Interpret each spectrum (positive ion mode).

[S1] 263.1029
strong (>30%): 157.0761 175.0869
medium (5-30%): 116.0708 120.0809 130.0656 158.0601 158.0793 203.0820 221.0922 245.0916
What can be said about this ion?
C13H15N2O4+; most likely C13H14N2O4 as [M+H]+. No structure assigned. (p = 0.96). RT 135 s.
Peak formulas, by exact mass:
- m/z 116.0708 C5H10NO2+
- m/z 120.0809 C8H10N+
- m/z 130.0656 C9H8N+
- m/z 157.0761 C10H9N2+
- m/z 158.0601 C10H8NO+
- m/z 175.0869 C10H11N2O+ loss of C3H4O3
- m/z 203.0820 C11H11N2O2+ loss of C2H4O2
- m/z 221.0922 C11H13N2O3+ loss of C2H2O
- m/z 245.0916 C13H13N2O3+ loss of H2O

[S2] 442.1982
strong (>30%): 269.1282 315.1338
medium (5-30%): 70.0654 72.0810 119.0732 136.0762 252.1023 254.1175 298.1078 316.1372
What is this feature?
C23H28N3O6+; most likely C23H27N3O6 as [M+H]+. No structure assigned. Class: Carboxylic acids and derivatives. (p = 0.96). RT 138 s.
Peak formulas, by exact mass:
- m/z 70.0654 C4H8N+
- m/z 72.0810 C4H10N+
- m/z 119.0732 C8H9N+•
- m/z 136.0762 C8H10NO+
- m/z 252.1023 C16H14NO2+
- m/z 254.1175 C16H16NO2+
- m/z 269.1282 C16H17N2O2+
- m/z 298.1078 C17H16NO4+
- m/z 315.1338 C17H19N2O4+
Possible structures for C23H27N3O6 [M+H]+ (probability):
- CC(C)C1NC(=O)C(N)Cc2ccc(O)c(c2)Oc2ccc(cc2)CC(C(=O)O)NC1=O (in silico), p=17%
- CCCC1NC(=O)C(N)Cc2ccc(O)c(c2)Oc2ccc(cc2)CC(C(=O)O)NC1=O (in silico), p=3%
- not listed, p=80%

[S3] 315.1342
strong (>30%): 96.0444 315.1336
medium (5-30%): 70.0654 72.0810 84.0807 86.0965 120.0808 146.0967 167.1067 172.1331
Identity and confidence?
Tentative composition C17H19N2O4+. (p = 0.87). RT 138 s.
Peak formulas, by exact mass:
- m/z 70.0654 C4H8N+
- m/z 72.0810 C4H10N+
- m/z 84.0807 C5H10N+
- m/z 86.0965 C5H12N+
- m/z 96.0444 C5H6NO+
- m/z 120.0808 C8H10N+
- m/z 146.0967 C10H12N+
- m/z 167.1067 C10H15O2+
- m/z 315.1336 C17H19N2O4+ precursor

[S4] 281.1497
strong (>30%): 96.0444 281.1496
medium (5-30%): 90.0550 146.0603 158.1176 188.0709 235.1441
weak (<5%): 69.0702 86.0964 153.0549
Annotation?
C14H21N2O4+; most likely C14H20N2O4 as [M+H]+. No structure assigned. (p = 0.81). RT 138 s.
Peak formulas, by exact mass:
- m/z 69.0702 C5H9+
- m/z 86.0964 C5H12N+
- m/z 90.0550 C3H8NO2+
- m/z 96.0444 C5H6NO+
- m/z 146.0603 C9H8NO+
- m/z 153.0549 C8H9O3+
- m/z 158.1176 C8H16NO2+
- m/z 188.0709 C11H10NO2+ loss of C3H11NO2
- m/z 235.1441 C13H19N2O2+ loss of CH2O2
- m/z 281.1496 C14H21N2O4+ precursor
Possible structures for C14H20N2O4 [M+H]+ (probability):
- 3-methyl-2-(2-pyridin-3-yloxypropanoylamino)pentanoic acid, CCC(C)C(NC(=O)C(C)Oc1cccnc1)C(=O)O, p=19%
- not listed, p=81%

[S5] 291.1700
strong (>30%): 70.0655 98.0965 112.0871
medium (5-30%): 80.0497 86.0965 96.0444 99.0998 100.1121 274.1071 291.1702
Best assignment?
C16H23N2O3+; most likely C16H22N2O3 as [M+H]+. No structure assigned. Class: Carboxylic acids and derivatives. (p = 0.91). RT 139 s.
Peak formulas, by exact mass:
- m/z 70.0655 C4H8N+
- m/z 80.0497 C5H6N+
- m/z 86.0965 C5H12N+
- m/z 96.0444 C5H6NO+
- m/z 98.0965 C6H12N+
- m/z 100.1121 C6H14N+
- m/z 291.1702 C16H23N2O3+ precursor
Possible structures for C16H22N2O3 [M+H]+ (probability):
- CN1CCCCC1C(=O)NC(Cc1ccccc1)C(=O)O, p=5%
- 2-(azepane-2-carbonylamino)-3-phenylpropanoic acid, O=C(O)C(Cc1ccccc1)NC(=O)C1CCCCCN1, p=5%
- not listed, p=90%
